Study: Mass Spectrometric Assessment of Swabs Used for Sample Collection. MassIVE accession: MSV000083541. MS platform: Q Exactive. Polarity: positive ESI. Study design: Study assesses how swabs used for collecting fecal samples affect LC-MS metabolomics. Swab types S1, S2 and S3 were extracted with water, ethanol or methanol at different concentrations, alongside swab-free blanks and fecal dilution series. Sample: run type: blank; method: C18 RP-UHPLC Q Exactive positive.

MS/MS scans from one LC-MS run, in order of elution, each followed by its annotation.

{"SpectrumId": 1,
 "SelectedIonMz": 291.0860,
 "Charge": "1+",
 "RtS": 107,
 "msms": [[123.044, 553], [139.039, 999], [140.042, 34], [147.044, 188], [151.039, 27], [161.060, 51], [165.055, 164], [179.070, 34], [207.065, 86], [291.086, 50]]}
Assigned ions: 139.039 C7H7O3+, 123.044 C7H7O2+. Level 2: epicatechin | C15H14O6 | [M+H]+ | Oc1cc(O)c2c(c1)OC(c1ccc(O)c(O)c1)C(O)C2 Could also be 3`,4,4`,5,7-Pentahydroxyflavan (Oc1cc(O)c2c(c1)OC(c1ccc(O)c(O)c1)CC2O).

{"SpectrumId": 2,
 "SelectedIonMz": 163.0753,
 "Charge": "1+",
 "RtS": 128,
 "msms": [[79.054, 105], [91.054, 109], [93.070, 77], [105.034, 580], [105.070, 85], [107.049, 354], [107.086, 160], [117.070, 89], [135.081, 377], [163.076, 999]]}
Fragments: 135.081 C9H11O+, 107.049 C7H7O+, 105.034 C7H5O+. The ion is C10H11O2+. May be an in-source fragment. (p = 1.00)

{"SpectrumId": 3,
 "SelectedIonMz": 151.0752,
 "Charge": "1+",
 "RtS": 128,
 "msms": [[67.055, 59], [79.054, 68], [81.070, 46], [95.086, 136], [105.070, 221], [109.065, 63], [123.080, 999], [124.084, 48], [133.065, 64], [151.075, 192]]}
Assigned ions: 123.080 C8H11O+, 105.070 C8H9+. The ion is C9H11O2+. (p = 1.00)

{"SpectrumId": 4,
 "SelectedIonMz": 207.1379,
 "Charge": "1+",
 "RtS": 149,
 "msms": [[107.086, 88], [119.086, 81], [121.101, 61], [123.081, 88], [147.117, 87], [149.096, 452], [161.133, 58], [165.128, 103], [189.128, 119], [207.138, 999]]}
Fragments: 189.128 C13H17O+, 165.128 C11H17O+, 149.096 C10H13O+, 123.081 C8H11O+. Ion C13H19O2+, likely [M+H]+ of C13H18O2; structure open. (p = 0.79).
Candidates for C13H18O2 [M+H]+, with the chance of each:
4-Oxo-b-ionone, CC(=O)C=CC1=C(C)C(=O)CCC1(C)C, p=0.07
CC1=CCC2(O1)C(C)=CC(=O)CC2(C)C, p=0.06
3,5,5-trimethyl-4-[(E)-3-oxobut-1-enyl]cyclohex-3-en-1-one, CC(=O)C=CC1=C(C)CC(=O)CC1(C)C, p=0.05
something else, p=0.82

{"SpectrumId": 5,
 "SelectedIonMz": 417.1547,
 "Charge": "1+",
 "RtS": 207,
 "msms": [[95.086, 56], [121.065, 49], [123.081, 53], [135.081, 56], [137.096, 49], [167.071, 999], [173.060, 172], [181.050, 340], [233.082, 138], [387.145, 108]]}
Main product ions: 181.050 C9H9O4+, 167.071 C9H11O3+. The ion is C22H25O8+. (p = 0.98)

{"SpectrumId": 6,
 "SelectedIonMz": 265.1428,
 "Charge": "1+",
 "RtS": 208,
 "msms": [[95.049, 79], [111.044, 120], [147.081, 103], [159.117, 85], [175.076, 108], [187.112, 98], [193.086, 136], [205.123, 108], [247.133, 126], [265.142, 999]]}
Fragments: 247.133 C15H19O3+, 193.086 C11H13O3+. The ion is C15H21O4+. (p = 1.00)

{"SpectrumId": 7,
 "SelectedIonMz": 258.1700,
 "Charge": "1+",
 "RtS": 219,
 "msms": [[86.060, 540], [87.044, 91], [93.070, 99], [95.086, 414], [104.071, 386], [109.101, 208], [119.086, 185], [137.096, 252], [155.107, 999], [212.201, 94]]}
Peaks explained: 155.107 C9H15O2+, 86.060 C4H8NO+. Ion C13H24NO4+, likely [M+H]+ of C13H23NO4; structure open. (p = 0.88)

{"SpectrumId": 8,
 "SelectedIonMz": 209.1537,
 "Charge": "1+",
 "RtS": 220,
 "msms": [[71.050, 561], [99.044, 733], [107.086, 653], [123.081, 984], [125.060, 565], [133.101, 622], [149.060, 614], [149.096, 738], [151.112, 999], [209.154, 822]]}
Fragments: 151.112 C10H15O+, 149.096 C10H13O+, 133.101 C10H13+, 123.081 C8H11O+, 107.086 C8H11+, 99.044 C5H7O2+. The ion is C13H21O2+. (p = 1.00)

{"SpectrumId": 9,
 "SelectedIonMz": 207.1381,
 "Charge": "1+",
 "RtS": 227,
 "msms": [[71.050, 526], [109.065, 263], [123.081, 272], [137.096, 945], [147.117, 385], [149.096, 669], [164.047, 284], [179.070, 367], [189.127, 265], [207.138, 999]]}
The ion is C13H19O2+. (p = 0.99)

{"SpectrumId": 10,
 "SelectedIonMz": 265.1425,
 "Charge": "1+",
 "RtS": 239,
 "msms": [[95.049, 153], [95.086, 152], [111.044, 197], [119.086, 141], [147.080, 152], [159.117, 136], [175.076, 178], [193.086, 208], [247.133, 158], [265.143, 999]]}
The ion is C15H21O4+. (p = 1.00)

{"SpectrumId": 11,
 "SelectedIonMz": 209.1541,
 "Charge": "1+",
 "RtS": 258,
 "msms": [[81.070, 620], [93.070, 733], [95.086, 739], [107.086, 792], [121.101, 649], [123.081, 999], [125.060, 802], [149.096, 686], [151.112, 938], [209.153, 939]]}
Fragments: 151.112 C10H15O+, 123.081 C8H11O+. The ion is C13H21O2+. (p = 1.00)

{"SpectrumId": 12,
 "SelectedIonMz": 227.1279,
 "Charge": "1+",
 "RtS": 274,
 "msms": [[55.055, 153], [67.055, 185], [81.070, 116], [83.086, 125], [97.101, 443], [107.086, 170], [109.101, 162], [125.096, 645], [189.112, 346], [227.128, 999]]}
The ion is C12H19O4+. (p = 1.00)

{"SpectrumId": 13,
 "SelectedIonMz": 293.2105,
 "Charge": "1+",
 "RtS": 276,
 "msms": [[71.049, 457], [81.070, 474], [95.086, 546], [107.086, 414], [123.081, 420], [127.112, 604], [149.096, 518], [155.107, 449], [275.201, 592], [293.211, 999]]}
The ion is C18H29O3+. Likely class: Fatty Acyls. (p = 1.00)

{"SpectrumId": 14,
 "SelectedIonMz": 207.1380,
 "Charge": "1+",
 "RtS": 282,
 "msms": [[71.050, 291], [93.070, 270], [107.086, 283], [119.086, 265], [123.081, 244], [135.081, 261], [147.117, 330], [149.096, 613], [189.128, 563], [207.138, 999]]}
Assigned ions: 189.128 C13H17O+, 149.096 C10H13O+, 147.117 C11H15+, 71.050 C4H7O+. The ion is C13H19O2+. (p = 1.00)

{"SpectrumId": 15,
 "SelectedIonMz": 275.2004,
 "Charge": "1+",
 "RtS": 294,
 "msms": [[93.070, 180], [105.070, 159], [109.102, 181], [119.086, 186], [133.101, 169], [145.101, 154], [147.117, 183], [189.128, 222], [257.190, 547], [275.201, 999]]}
Fragment formulas: 257.190 C18H25O+, 189.128 C13H17O+, 119.086 C9H11+. The ion is C18H27O2+. (p = 1.00)

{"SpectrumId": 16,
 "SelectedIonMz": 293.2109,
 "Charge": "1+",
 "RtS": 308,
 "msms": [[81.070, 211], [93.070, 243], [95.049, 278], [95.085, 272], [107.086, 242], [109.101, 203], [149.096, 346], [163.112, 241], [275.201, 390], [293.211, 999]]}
Fragment formulas: 275.201 C18H27O2+, 149.096 C10H13O+, 107.086 C8H11+, 95.085 C7H11+, 95.049 C6H7O+, 93.070 C7H9+. The ion is C18H29O3+. Likely class: Fatty Acyls. (p = 1.00)

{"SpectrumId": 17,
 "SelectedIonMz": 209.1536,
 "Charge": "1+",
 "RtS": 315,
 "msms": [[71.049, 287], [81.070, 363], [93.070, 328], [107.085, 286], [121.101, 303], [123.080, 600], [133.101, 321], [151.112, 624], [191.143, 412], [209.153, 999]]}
The ion is C13H21O2+. (p = 1.00)

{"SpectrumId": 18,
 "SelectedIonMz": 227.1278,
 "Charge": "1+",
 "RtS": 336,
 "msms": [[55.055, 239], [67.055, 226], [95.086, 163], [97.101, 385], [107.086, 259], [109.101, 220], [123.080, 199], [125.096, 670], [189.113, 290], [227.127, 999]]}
The ion is C12H19O4+. (p = 0.99)

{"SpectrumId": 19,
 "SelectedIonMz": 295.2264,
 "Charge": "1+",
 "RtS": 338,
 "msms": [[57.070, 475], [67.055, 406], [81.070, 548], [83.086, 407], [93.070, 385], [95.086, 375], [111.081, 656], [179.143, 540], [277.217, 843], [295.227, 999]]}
Fragments: 277.217 C18H29O2+, 111.081 C7H11O+, 81.070 C6H9+. Ion C18H31O3+, likely [M+H]+ of C18H30O3; structure open. (p = 0.84)

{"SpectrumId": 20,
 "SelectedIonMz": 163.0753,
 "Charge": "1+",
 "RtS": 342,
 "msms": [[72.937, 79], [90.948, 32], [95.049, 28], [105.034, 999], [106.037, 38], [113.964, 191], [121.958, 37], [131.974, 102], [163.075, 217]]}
The ion is C10H11O2+. (p = 0.92).
Candidates, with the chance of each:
Benzoylacetone, CC(=O)CC(=O)c1ccccc1 as [M+H]+, p=0.30
Allyl benzoate, C=CCOC(=O)c1ccccc1 as [M+H]+, p=0.06
2-hydroxypropyl benzoate, CC(O)COC(=O)c1ccccc1 as [M+H-H2O]+, p=0.05
3-hydroxypropyl benzoate, O=C(OCCCO)c1ccccc1 as [M+H-H2O]+, p=0.03
something else, p=0.56

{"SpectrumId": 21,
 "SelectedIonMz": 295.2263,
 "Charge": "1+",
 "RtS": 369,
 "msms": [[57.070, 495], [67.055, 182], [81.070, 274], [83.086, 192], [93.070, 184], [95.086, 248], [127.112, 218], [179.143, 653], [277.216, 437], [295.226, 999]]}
Ion C18H31O3+, likely [M+H]+ of C18H30O3; structure open. (p = 0.84)

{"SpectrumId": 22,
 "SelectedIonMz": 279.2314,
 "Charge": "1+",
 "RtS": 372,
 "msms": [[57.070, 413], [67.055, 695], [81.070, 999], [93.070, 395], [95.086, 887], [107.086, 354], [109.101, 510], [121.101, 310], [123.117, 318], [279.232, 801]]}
The ion is C18H31O2+. (p = 1.00)

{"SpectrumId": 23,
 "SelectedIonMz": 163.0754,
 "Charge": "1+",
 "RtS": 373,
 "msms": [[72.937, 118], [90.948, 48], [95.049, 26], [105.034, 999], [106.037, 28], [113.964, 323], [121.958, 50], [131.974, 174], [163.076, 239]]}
The ion is C10H11O2+. (p = 0.92).
Candidates, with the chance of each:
Benzoylacetone, CC(=O)CC(=O)c1ccccc1 as [M+H]+, p=0.30
Allyl benzoate, C=CCOC(=O)c1ccccc1 as [M+H]+, p=0.06
2-hydroxypropyl benzoate, CC(O)COC(=O)c1ccccc1 as [M+H-H2O]+, p=0.05
3-hydroxypropyl benzoate, O=C(OCCCO)c1ccccc1 as [M+H-H2O]+, p=0.03
something else, p=0.56

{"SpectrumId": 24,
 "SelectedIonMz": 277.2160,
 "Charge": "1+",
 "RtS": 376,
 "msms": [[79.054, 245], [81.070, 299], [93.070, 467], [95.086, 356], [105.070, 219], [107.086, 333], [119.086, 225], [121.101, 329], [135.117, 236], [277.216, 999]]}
The ion is C18H29O2+. (p = 1.00)

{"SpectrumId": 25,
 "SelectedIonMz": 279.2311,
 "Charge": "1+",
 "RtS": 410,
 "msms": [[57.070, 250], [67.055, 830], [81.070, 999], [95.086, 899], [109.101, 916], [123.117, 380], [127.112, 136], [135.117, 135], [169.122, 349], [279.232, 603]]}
The ion is C18H31O2+. Likely class: Fatty Acyls. (p = 1.00)
